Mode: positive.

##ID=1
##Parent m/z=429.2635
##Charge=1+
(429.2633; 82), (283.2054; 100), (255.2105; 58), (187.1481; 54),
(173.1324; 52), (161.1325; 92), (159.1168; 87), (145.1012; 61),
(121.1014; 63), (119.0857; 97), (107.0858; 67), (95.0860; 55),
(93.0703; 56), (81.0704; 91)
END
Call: The ion is C26H37O5+. (p = 0.99). RT = 393 s.
Annotated peaks: m/z 81.0704 C6H9+ | m/z 93.0703 C7H9+ | m/z 95.0860 C7H11+ | m/z 107.0858 C8H11+ | m/z 119.0857 C9H11+ | m/z 121.1014 C9H13+ | m/z 145.1012 C11H13+ | m/z 159.1168 C12H15+ | m/z 161.1325 C12H17+ | m/z 173.1324 C13H17+ | m/z 187.1481 C14H19+ | m/z 255.2105 C19H27+ | m/z 283.2054 C20H27O+ | m/z 429.2633 C26H37O5+ precursor

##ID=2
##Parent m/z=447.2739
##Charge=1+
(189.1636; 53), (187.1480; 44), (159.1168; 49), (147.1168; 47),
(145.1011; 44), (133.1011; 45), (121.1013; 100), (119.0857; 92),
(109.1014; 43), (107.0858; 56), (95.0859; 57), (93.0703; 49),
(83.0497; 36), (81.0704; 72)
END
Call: The ion is C26H39O6+. Class: Prenol lipids. (p = 0.97). RT = 387 s.
Annotated peaks: m/z 81.0704 C6H9+ | m/z 83.0497 C5H7O+ | m/z 93.0703 C7H9+ | m/z 95.0859 C7H11+ | m/z 107.0858 C8H11+ | m/z 109.1014 C8H13+ | m/z 119.0857 C9H11+ | m/z 121.1013 C9H13+ | m/z 133.1011 C10H13+ | m/z 145.1011 C11H13+ | m/z 147.1168 C11H15+ | m/z 159.1168 C12H15+ | m/z 187.1480 C14H19+ | m/z 189.1636 C14H21+

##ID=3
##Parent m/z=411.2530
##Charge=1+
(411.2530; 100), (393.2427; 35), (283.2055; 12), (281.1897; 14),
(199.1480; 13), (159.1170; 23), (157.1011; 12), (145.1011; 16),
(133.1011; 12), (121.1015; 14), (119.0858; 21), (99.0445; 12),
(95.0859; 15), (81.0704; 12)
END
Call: The ion is C26H35O4+. (p = 0.99). RT = 394 s.
Annotated peaks: m/z 81.0704 C6H9+ | m/z 95.0859 C7H11+ | m/z 99.0445 C5H7O2+ | m/z 119.0858 C9H11+ | m/z 121.1015 C9H13+ | m/z 133.1011 C10H13+ | m/z 145.1011 C11H13+ | m/z 157.1011 C12H13+ | m/z 159.1170 C12H15+ | m/z 199.1480 C15H19+ | m/z 281.1897 C20H25O+ | m/z 283.2055 C20H27O+ | m/z 393.2427 C26H33O3+ loss of H2O | m/z 411.2530 C26H35O4+ precursor

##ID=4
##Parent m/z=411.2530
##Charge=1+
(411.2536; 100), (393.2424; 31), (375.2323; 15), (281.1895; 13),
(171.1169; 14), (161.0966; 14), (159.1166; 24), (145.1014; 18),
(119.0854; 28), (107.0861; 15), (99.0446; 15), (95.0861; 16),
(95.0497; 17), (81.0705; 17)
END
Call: The ion is C26H35O4+. (p = 0.99). RT = 391 s.
Annotated peaks: m/z 81.0705 C6H9+ | m/z 95.0497 C6H7O+ | m/z 95.0861 C7H11+ | m/z 99.0446 C5H7O2+ | m/z 107.0861 C8H11+ | m/z 119.0854 C9H11+ | m/z 145.1014 C11H13+ | m/z 159.1166 C12H15+ | m/z 161.0966 C11H13O+ | m/z 171.1169 C13H15+ | m/z 281.1895 C20H25O+ | m/z 375.2323 C26H31O2+ loss of 2 H2O | m/z 393.2424 C26H33O3+ loss of H2O | m/z 411.2536 C26H35O4+ precursor

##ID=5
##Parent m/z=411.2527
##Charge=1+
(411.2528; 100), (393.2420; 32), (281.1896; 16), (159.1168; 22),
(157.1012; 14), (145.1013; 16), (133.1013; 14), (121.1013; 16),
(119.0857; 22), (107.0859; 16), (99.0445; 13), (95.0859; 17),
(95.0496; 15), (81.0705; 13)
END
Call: The ion is C26H35O4+. (p = 0.99). RT = 388 s.
Annotated peaks: m/z 81.0705 C6H9+ | m/z 95.0496 C6H7O+ | m/z 95.0859 C7H11+ | m/z 99.0445 C5H7O2+ | m/z 107.0859 C8H11+ | m/z 119.0857 C9H11+ | m/z 121.1013 C9H13+ | m/z 133.1013 C10H13+ | m/z 145.1013 C11H13+ | m/z 157.1012 C12H13+ | m/z 159.1168 C12H15+ | m/z 281.1896 C20H25O+ | m/z 393.2420 C26H33O3+ loss of H2O | m/z 411.2528 C26H35O4+ precursor

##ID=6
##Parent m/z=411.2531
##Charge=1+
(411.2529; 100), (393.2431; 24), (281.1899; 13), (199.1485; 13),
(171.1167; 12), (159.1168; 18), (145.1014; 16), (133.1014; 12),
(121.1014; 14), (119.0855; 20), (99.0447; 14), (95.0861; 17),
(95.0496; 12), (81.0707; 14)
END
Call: The ion is C26H35O4+. (p = 0.99). RT = 396 s.
Annotated peaks: m/z 81.0707 C6H9+ | m/z 95.0496 C6H7O+ | m/z 95.0861 C7H11+ | m/z 99.0447 C5H7O2+ | m/z 119.0855 C9H11+ | m/z 121.1014 C9H13+ | m/z 133.1014 C10H13+ | m/z 145.1014 C11H13+ | m/z 159.1168 C12H15+ | m/z 171.1167 C13H15+ | m/z 199.1485 C15H19+ | m/z 281.1899 C20H25O+ | m/z 393.2431 C26H33O3+ loss of H2O | m/z 411.2529 C26H35O4+ precursor

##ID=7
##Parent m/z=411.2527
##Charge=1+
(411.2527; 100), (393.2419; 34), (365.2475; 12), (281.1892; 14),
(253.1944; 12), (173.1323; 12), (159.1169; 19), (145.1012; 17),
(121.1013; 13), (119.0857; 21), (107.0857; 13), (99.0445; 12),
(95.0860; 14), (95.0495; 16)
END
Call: The ion is C26H35O4+. (p = 0.99). RT = 393 s.
Annotated peaks: m/z 95.0495 C6H7O+ | m/z 95.0860 C7H11+ | m/z 99.0445 C5H7O2+ | m/z 107.0857 C8H11+ | m/z 119.0857 C9H11+ | m/z 121.1013 C9H13+ | m/z 145.1012 C11H13+ | m/z 159.1169 C12H15+ | m/z 173.1323 C13H17+ | m/z 253.1944 C19H25+ | m/z 281.1892 C20H25O+ | m/z 365.2475 C25H33O2+ loss of CH2O2 | m/z 393.2419 C26H33O3+ loss of H2O | m/z 411.2527 C26H35O4+ precursor

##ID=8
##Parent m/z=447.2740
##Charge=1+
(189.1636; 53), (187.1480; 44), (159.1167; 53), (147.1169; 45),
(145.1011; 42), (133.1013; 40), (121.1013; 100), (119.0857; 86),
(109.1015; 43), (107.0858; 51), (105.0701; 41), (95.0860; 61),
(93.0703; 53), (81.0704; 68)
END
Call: The ion is C26H39O6+. Class: Prenol lipids. (p = 0.97). RT = 386 s.
Annotated peaks: m/z 81.0704 C6H9+ | m/z 93.0703 C7H9+ | m/z 95.0860 C7H11+ | m/z 105.0701 C8H9+ | m/z 107.0858 C8H11+ | m/z 109.1015 C8H13+ | m/z 119.0857 C9H11+ | m/z 121.1013 C9H13+ | m/z 133.1013 C10H13+ | m/z 145.1011 C11H13+ | m/z 147.1169 C11H15+ | m/z 159.1167 C12H15+ | m/z 187.1480 C14H19+ | m/z 189.1636 C14H21+

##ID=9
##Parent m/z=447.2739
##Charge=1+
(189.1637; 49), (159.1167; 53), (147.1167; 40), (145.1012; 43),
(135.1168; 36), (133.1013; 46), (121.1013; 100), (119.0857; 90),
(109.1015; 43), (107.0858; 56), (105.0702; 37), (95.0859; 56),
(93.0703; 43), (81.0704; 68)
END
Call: The ion is C26H39O6+. Class: Prenol lipids. (p = 0.97). RT = 393 s.
Annotated peaks: m/z 81.0704 C6H9+ | m/z 93.0703 C7H9+ | m/z 95.0859 C7H11+ | m/z 105.0702 C8H9+ | m/z 107.0858 C8H11+ | m/z 109.1015 C8H13+ | m/z 119.0857 C9H11+ | m/z 121.1013 C9H13+ | m/z 133.1013 C10H13+ | m/z 135.1168 C10H15+ | m/z 145.1012 C11H13+ | m/z 147.1167 C11H15+ | m/z 159.1167 C12H15+ | m/z 189.1637 C14H21+

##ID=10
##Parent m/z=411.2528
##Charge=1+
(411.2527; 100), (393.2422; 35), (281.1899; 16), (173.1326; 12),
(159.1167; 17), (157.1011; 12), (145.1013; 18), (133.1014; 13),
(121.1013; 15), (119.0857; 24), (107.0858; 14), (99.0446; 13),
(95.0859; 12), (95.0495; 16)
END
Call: The ion is C26H35O4+. (p = 0.99). RT = 398 s.
Annotated peaks: m/z 95.0495 C6H7O+ | m/z 95.0859 C7H11+ | m/z 99.0446 C5H7O2+ | m/z 107.0858 C8H11+ | m/z 119.0857 C9H11+ | m/z 121.1013 C9H13+ | m/z 133.1014 C10H13+ | m/z 145.1013 C11H13+ | m/z 157.1011 C12H13+ | m/z 159.1167 C12H15+ | m/z 173.1326 C13H17+ | m/z 281.1899 C20H25O+ | m/z 393.2422 C26H33O3+ loss of H2O | m/z 411.2527 C26H35O4+ precursor

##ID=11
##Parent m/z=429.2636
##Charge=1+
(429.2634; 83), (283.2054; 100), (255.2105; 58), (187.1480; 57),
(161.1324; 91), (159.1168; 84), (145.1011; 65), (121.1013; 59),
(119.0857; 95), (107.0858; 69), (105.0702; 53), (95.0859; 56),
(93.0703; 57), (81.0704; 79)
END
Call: The ion is C26H37O5+. (p = 0.99). RT = 388 s.
Annotated peaks: m/z 81.0704 C6H9+ | m/z 93.0703 C7H9+ | m/z 95.0859 C7H11+ | m/z 105.0702 C8H9+ | m/z 107.0858 C8H11+ | m/z 119.0857 C9H11+ | m/z 121.1013 C9H13+ | m/z 145.1011 C11H13+ | m/z 159.1168 C12H15+ | m/z 161.1324 C12H17+ | m/z 187.1480 C14H19+ | m/z 255.2105 C19H27+ | m/z 283.2054 C20H27O+ | m/z 429.2634 C26H37O5+ precursor

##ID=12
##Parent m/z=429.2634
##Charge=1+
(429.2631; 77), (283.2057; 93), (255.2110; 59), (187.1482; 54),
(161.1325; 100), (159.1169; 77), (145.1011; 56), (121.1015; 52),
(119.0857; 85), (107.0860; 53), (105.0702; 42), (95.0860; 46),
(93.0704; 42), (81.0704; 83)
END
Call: The ion is C26H37O5+. (p = 0.99). RT = 394 s.
Annotated peaks: m/z 81.0704 C6H9+ | m/z 93.0704 C7H9+ | m/z 95.0860 C7H11+ | m/z 105.0702 C8H9+ | m/z 107.0860 C8H11+ | m/z 119.0857 C9H11+ | m/z 121.1015 C9H13+ | m/z 145.1011 C11H13+ | m/z 159.1169 C12H15+ | m/z 161.1325 C12H17+ | m/z 187.1482 C14H19+ | m/z 255.2110 C19H27+ | m/z 283.2057 C20H27O+ | m/z 429.2631 C26H37O5+ precursor

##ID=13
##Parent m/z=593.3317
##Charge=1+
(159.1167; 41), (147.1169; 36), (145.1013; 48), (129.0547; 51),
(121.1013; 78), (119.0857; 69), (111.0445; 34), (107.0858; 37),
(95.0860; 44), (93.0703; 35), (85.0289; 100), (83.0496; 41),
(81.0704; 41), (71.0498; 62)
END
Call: Tentative composition C32H49O10+. (p = 0.89). RT = 386 s.
Annotated peaks: m/z 71.0498 C4H7O+ | m/z 81.0704 C6H9+ | m/z 83.0496 C5H7O+ | m/z 85.0289 C4H5O2+ | m/z 93.0703 C7H9+ | m/z 95.0860 C7H11+ | m/z 107.0858 C8H11+ | m/z 111.0445 C6H7O2+ | m/z 119.0857 C9H11+ | m/z 121.1013 C9H13+ | m/z 129.0547 C6H9O3+ | m/z 145.1013 C11H13+ | m/z 147.1169 C11H15+ | m/z 159.1167 C12H15+

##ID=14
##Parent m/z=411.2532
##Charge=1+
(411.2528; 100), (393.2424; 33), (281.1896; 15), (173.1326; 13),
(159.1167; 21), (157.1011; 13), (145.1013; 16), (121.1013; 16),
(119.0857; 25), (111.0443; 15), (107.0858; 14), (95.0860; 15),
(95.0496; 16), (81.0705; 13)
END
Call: The ion is C26H35O4+. (p = 0.99). RT = 392 s.
Annotated peaks: m/z 81.0705 C6H9+ | m/z 95.0496 C6H7O+ | m/z 95.0860 C7H11+ | m/z 107.0858 C8H11+ | m/z 111.0443 C6H7O2+ | m/z 119.0857 C9H11+ | m/z 121.1013 C9H13+ | m/z 145.1013 C11H13+ | m/z 157.1011 C12H13+ | m/z 159.1167 C12H15+ | m/z 173.1326 C13H17+ | m/z 281.1896 C20H25O+ | m/z 393.2424 C26H33O3+ loss of H2O | m/z 411.2528 C26H35O4+ precursor

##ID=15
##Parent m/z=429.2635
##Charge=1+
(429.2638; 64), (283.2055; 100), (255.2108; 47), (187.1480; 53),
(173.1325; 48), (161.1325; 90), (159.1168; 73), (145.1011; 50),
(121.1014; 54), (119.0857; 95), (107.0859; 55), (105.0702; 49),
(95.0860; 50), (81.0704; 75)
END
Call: The ion is C26H37O5+. (p = 0.99). RT = 398 s.
Annotated peaks: m/z 81.0704 C6H9+ | m/z 95.0860 C7H11+ | m/z 105.0702 C8H9+ | m/z 107.0859 C8H11+ | m/z 119.0857 C9H11+ | m/z 121.1014 C9H13+ | m/z 145.1011 C11H13+ | m/z 159.1168 C12H15+ | m/z 161.1325 C12H17+ | m/z 173.1325 C13H17+ | m/z 187.1480 C14H19+ | m/z 255.2108 C19H27+ | m/z 283.2055 C20H27O+ | m/z 429.2638 C26H37O5+ precursor

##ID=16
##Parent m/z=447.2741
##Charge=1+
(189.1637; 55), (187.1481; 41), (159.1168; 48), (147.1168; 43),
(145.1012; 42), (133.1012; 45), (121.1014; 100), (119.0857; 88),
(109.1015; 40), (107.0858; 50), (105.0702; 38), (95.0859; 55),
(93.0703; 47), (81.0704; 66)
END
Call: The ion is C26H39O6+. Class: Prenol lipids. (p = 0.97). RT = 397 s.
Annotated peaks: m/z 81.0704 C6H9+ | m/z 93.0703 C7H9+ | m/z 95.0859 C7H11+ | m/z 105.0702 C8H9+ | m/z 107.0858 C8H11+ | m/z 109.1015 C8H13+ | m/z 119.0857 C9H11+ | m/z 121.1014 C9H13+ | m/z 133.1012 C10H13+ | m/z 145.1012 C11H13+ | m/z 147.1168 C11H15+ | m/z 159.1168 C12H15+ | m/z 187.1481 C14H19+ | m/z 189.1637 C14H21+

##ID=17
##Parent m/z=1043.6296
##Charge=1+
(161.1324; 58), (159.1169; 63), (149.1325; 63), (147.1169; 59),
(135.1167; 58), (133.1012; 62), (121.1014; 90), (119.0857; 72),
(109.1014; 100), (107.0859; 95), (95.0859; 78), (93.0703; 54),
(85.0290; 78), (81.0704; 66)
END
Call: Level 4: C53H90N2O18 | [M+H]+. RT = 398 s.
Annotated peaks: m/z 81.0704 C6H9+ | m/z 85.0290 C4H5O2+ | m/z 93.0703 C7H9+ | m/z 95.0859 C7H11+ | m/z 107.0859 C8H11+ | m/z 109.1014 C8H13+ | m/z 119.0857 C9H11+ | m/z 121.1014 C9H13+ | m/z 133.1012 C10H13+ | m/z 135.1167 C10H15+ | m/z 147.1169 C11H15+ | m/z 149.1325 C11H17+ | m/z 159.1169 C12H15+ | m/z 161.1324 C12H17+

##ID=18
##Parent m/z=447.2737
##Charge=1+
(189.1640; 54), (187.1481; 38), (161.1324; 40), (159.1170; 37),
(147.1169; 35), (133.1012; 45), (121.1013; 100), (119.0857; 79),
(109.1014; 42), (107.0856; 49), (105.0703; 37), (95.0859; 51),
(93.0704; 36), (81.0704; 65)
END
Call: The ion is C26H39O6+. Class: Prenol lipids. (p = 0.97). RT = 390 s.
Annotated peaks: m/z 81.0704 C6H9+ | m/z 93.0704 C7H9+ | m/z 95.0859 C7H11+ | m/z 105.0703 C8H9+ | m/z 107.0856 C8H11+ | m/z 109.1014 C8H13+ | m/z 119.0857 C9H11+ | m/z 121.1013 C9H13+ | m/z 133.1012 C10H13+ | m/z 147.1169 C11H15+ | m/z 159.1170 C12H15+ | m/z 161.1324 C12H17+ | m/z 187.1481 C14H19+ | m/z 189.1640 C14H21+

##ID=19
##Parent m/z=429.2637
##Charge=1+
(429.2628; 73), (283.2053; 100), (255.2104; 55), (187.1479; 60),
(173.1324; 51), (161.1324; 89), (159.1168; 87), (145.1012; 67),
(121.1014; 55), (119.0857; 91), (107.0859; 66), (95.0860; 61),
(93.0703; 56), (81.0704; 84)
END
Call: The ion is C26H37O5+. (p = 0.99). RT = 397 s.
Annotated peaks: m/z 81.0704 C6H9+ | m/z 93.0703 C7H9+ | m/z 95.0860 C7H11+ | m/z 107.0859 C8H11+ | m/z 119.0857 C9H11+ | m/z 121.1014 C9H13+ | m/z 145.1012 C11H13+ | m/z 159.1168 C12H15+ | m/z 161.1324 C12H17+ | m/z 173.1324 C13H17+ | m/z 187.1479 C14H19+ | m/z 255.2104 C19H27+ | m/z 283.2053 C20H27O+ | m/z 429.2628 C26H37O5+ precursor

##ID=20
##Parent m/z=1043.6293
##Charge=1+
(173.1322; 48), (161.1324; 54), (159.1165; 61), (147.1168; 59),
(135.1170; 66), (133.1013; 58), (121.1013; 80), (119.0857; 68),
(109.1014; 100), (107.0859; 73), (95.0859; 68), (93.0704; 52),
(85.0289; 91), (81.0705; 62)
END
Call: C53H91N2O18+ fits the precursor and fragments; [M+H]+ of C53H90N2O18. Structure not assigned. RT = 390 s.
Annotated peaks: m/z 81.0705 C6H9+ | m/z 85.0289 C4H5O2+ | m/z 93.0704 C7H9+ | m/z 95.0859 C7H11+ | m/z 107.0859 C8H11+ | m/z 109.1014 C8H13+ | m/z 119.0857 C9H11+ | m/z 121.1013 C9H13+ | m/z 133.1013 C10H13+ | m/z 135.1170 C10H15+ | m/z 147.1168 C11H15+ | m/z 159.1165 C12H15+ | m/z 161.1324 C12H17+ | m/z 173.1322 C13H17+

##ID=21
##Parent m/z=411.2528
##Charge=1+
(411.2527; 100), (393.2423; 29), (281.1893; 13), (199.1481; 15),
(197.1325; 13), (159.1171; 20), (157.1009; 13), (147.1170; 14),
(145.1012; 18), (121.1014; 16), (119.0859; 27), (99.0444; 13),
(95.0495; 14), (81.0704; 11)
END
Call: The ion is C26H35O4+. (p = 0.99). RT = 386 s.
Annotated peaks: m/z 81.0704 C6H9+ | m/z 95.0495 C6H7O+ | m/z 99.0444 C5H7O2+ | m/z 119.0859 C9H11+ | m/z 121.1014 C9H13+ | m/z 145.1012 C11H13+ | m/z 147.1170 C11H15+ | m/z 157.1009 C12H13+ | m/z 159.1171 C12H15+ | m/z 197.1325 C15H17+ | m/z 199.1481 C15H19+ | m/z 281.1893 C20H25O+ | m/z 393.2423 C26H33O3+ loss of H2O | m/z 411.2527 C26H35O4+ precursor

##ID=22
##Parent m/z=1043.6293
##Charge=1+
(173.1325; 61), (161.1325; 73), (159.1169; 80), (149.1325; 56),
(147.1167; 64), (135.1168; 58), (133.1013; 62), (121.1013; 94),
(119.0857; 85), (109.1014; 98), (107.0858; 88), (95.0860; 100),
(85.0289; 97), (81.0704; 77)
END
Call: C53H91N2O18+ fits the precursor and fragments; [M+H]+ of C53H90N2O18. Structure not assigned. RT = 393 s.
Annotated peaks: m/z 81.0704 C6H9+ | m/z 85.0289 C4H5O2+ | m/z 95.0860 C7H11+ | m/z 107.0858 C8H11+ | m/z 109.1014 C8H13+ | m/z 119.0857 C9H11+ | m/z 121.1013 C9H13+ | m/z 133.1013 C10H13+ | m/z 135.1168 C10H15+ | m/z 147.1167 C11H15+ | m/z 149.1325 C11H17+ | m/z 159.1169 C12H15+ | m/z 161.1325 C12H17+ | m/z 173.1325 C13H17+

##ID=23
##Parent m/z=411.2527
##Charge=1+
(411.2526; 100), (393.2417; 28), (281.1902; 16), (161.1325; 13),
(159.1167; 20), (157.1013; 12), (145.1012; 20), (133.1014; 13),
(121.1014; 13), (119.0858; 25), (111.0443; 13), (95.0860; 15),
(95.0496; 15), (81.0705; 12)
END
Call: The ion is C26H35O4+. (p = 0.99). RT = 389 s.
Annotated peaks: m/z 81.0705 C6H9+ | m/z 95.0496 C6H7O+ | m/z 95.0860 C7H11+ | m/z 111.0443 C6H7O2+ | m/z 119.0858 C9H11+ | m/z 121.1014 C9H13+ | m/z 133.1014 C10H13+ | m/z 145.1012 C11H13+ | m/z 157.1013 C12H13+ | m/z 159.1167 C12H15+ | m/z 161.1325 C12H17+ | m/z 281.1902 C20H25O+ | m/z 393.2417 C26H33O3+ loss of H2O | m/z 411.2526 C26H35O4+ precursor

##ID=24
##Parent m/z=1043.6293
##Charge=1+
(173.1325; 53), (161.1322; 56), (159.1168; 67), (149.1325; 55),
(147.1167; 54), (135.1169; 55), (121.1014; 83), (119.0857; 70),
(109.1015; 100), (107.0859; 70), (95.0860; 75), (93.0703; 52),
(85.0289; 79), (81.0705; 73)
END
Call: C53H91N2O18+ fits the precursor and fragments; [M+H]+ of C53H90N2O18. Structure not assigned. RT = 389 s.
Annotated peaks: m/z 81.0705 C6H9+ | m/z 85.0289 C4H5O2+ | m/z 93.0703 C7H9+ | m/z 95.0860 C7H11+ | m/z 107.0859 C8H11+ | m/z 109.1015 C8H13+ | m/z 119.0857 C9H11+ | m/z 121.1014 C9H13+ | m/z 135.1169 C10H15+ | m/z 147.1167 C11H15+ | m/z 149.1325 C11H17+ | m/z 159.1168 C12H15+ | m/z 161.1322 C12H17+ | m/z 173.1325 C13H17+

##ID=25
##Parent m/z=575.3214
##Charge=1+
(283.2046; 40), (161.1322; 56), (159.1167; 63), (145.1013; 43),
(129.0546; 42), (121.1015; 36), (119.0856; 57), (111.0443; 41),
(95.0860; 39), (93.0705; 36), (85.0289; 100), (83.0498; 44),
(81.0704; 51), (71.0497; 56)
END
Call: Tentative composition C32H47O9+. (p = 0.81). RT = 386 s.
Annotated peaks: m/z 71.0497 C4H7O+ | m/z 81.0704 C6H9+ | m/z 83.0498 C5H7O+ | m/z 85.0289 C4H5O2+ | m/z 93.0705 C7H9+ | m/z 95.0860 C7H11+ | m/z 111.0443 C6H7O2+ | m/z 119.0856 C9H11+ | m/z 121.1015 C9H13+ | m/z 129.0546 C6H9O3+ | m/z 145.1013 C11H13+ | m/z 159.1167 C12H15+ | m/z 161.1322 C12H17+

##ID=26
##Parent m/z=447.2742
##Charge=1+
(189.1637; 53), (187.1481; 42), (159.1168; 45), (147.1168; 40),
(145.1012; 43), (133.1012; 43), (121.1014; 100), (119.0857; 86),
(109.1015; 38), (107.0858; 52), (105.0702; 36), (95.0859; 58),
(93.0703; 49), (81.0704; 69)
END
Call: The ion is C26H39O6+. Class: Prenol lipids. (p = 0.97). RT = 392 s.
Annotated peaks: m/z 81.0704 C6H9+ | m/z 93.0703 C7H9+ | m/z 95.0859 C7H11+ | m/z 105.0702 C8H9+ | m/z 107.0858 C8H11+ | m/z 109.1015 C8H13+ | m/z 119.0857 C9H11+ | m/z 121.1014 C9H13+ | m/z 133.1012 C10H13+ | m/z 145.1012 C11H13+ | m/z 147.1168 C11H15+ | m/z 159.1168 C12H15+ | m/z 187.1481 C14H19+ | m/z 189.1637 C14H21+

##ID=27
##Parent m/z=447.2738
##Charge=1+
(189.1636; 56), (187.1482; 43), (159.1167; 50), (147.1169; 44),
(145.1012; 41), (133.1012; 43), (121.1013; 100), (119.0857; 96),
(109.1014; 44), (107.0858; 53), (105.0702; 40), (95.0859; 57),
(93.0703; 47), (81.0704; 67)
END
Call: The ion is C26H39O6+. Class: Prenol lipids. (p = 0.97). RT = 389 s.
Annotated peaks: m/z 81.0704 C6H9+ | m/z 93.0703 C7H9+ | m/z 95.0859 C7H11+ | m/z 105.0702 C8H9+ | m/z 107.0858 C8H11+ | m/z 109.1014 C8H13+ | m/z 119.0857 C9H11+ | m/z 121.1013 C9H13+ | m/z 133.1012 C10H13+ | m/z 145.1012 C11H13+ | m/z 147.1169 C11H15+ | m/z 159.1167 C12H15+ | m/z 187.1482 C14H19+ | m/z 189.1636 C14H21+

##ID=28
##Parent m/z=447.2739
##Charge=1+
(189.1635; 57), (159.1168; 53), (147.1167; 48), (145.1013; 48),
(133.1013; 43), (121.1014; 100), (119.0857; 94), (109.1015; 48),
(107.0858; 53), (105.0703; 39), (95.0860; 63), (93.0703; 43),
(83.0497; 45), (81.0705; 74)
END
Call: The ion is C26H39O6+. Class: Prenol lipids. (p = 0.97). RT = 391 s.
Annotated peaks: m/z 81.0705 C6H9+ | m/z 83.0497 C5H7O+ | m/z 93.0703 C7H9+ | m/z 95.0860 C7H11+ | m/z 105.0703 C8H9+ | m/z 107.0858 C8H11+ | m/z 109.1015 C8H13+ | m/z 119.0857 C9H11+ | m/z 121.1014 C9H13+ | m/z 133.1013 C10H13+ | m/z 145.1013 C11H13+ | m/z 147.1167 C11H15+ | m/z 159.1168 C12H15+ | m/z 189.1635 C14H21+

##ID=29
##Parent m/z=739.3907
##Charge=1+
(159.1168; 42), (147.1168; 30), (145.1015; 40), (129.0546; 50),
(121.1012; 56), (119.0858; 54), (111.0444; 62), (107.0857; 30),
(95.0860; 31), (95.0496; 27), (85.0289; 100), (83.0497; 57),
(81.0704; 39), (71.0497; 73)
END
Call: Likely formula C38H58O14 ([M+H]+, ion C38H59O14+). Class: Steroids and steroid derivatives. (p = 0.92). RT = 386 s.
Annotated peaks: m/z 71.0497 C4H7O+ | m/z 81.0704 C6H9+ | m/z 83.0497 C5H7O+ | m/z 85.0289 C4H5O2+ | m/z 95.0496 C6H7O+ | m/z 95.0860 C7H11+ | m/z 107.0857 C8H11+ | m/z 111.0444 C6H7O2+ | m/z 119.0858 C9H11+ | m/z 121.1012 C9H13+ | m/z 129.0546 C6H9O3+ | m/z 145.1015 C11H13+ | m/z 147.1168 C11H15+ | m/z 159.1168 C12H15+

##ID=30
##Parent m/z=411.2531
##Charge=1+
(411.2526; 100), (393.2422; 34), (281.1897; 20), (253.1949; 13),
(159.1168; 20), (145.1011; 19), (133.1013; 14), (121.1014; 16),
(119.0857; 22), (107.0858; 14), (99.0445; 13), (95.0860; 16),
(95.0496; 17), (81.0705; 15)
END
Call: The ion is C26H35O4+. (p = 0.99). RT = 397 s.
Annotated peaks: m/z 81.0705 C6H9+ | m/z 95.0496 C6H7O+ | m/z 95.0860 C7H11+ | m/z 99.0445 C5H7O2+ | m/z 107.0858 C8H11+ | m/z 119.0857 C9H11+ | m/z 121.1014 C9H13+ | m/z 133.1013 C10H13+ | m/z 145.1011 C11H13+ | m/z 159.1168 C12H15+ | m/z 253.1949 C19H25+ | m/z 281.1897 C20H25O+ | m/z 393.2422 C26H33O3+ loss of H2O | m/z 411.2526 C26H35O4+ precursor

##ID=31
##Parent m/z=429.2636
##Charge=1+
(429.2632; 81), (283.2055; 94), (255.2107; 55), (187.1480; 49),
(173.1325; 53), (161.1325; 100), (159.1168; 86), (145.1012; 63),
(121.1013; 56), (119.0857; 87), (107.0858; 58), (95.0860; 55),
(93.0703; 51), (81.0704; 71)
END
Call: The ion is C26H37O5+. (p = 0.99). RT = 392 s.
Annotated peaks: m/z 81.0704 C6H9+ | m/z 93.0703 C7H9+ | m/z 95.0860 C7H11+ | m/z 107.0858 C8H11+ | m/z 119.0857 C9H11+ | m/z 121.1013 C9H13+ | m/z 145.1012 C11H13+ | m/z 159.1168 C12H15+ | m/z 161.1325 C12H17+ | m/z 173.1325 C13H17+ | m/z 187.1480 C14H19+ | m/z 255.2107 C19H27+ | m/z 283.2055 C20H27O+ | m/z 429.2632 C26H37O5+ precursor

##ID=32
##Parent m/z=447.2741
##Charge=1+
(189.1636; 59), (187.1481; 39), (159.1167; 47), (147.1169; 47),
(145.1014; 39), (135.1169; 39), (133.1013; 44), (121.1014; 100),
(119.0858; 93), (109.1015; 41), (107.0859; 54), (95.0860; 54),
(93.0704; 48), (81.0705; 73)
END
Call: The ion is C26H39O6+. Class: Prenol lipids. (p = 0.97). RT = 396 s.
Annotated peaks: m/z 81.0705 C6H9+ | m/z 93.0704 C7H9+ | m/z 95.0860 C7H11+ | m/z 107.0859 C8H11+ | m/z 109.1015 C8H13+ | m/z 119.0858 C9H11+ | m/z 121.1014 C9H13+ | m/z 133.1013 C10H13+ | m/z 135.1169 C10H15+ | m/z 145.1014 C11H13+ | m/z 147.1169 C11H15+ | m/z 159.1167 C12H15+ | m/z 187.1481 C14H19+ | m/z 189.1636 C14H21+

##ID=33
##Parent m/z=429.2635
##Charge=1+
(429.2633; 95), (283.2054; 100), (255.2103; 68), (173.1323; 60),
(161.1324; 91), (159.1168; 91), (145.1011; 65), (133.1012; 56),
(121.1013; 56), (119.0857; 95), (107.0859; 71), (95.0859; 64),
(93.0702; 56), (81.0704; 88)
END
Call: The ion is C26H37O5+. (p = 0.99). RT = 387 s.
Annotated peaks: m/z 81.0704 C6H9+ | m/z 93.0702 C7H9+ | m/z 95.0859 C7H11+ | m/z 107.0859 C8H11+ | m/z 119.0857 C9H11+ | m/z 121.1013 C9H13+ | m/z 133.1012 C10H13+ | m/z 145.1011 C11H13+ | m/z 159.1168 C12H15+ | m/z 161.1324 C12H17+ | m/z 173.1323 C13H17+ | m/z 255.2103 C19H27+ | m/z 283.2054 C20H27O+ | m/z 429.2633 C26H37O5+ precursor

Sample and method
Source: Capsicum annuum
Instrument: Orbitrap Fusion
Study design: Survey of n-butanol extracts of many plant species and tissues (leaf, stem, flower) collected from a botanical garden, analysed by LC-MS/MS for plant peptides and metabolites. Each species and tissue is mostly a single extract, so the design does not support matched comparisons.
Material: leaf
Setting: botanical garden, adult live plants
Study: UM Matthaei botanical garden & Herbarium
Keywords: Plant peptides
Accession: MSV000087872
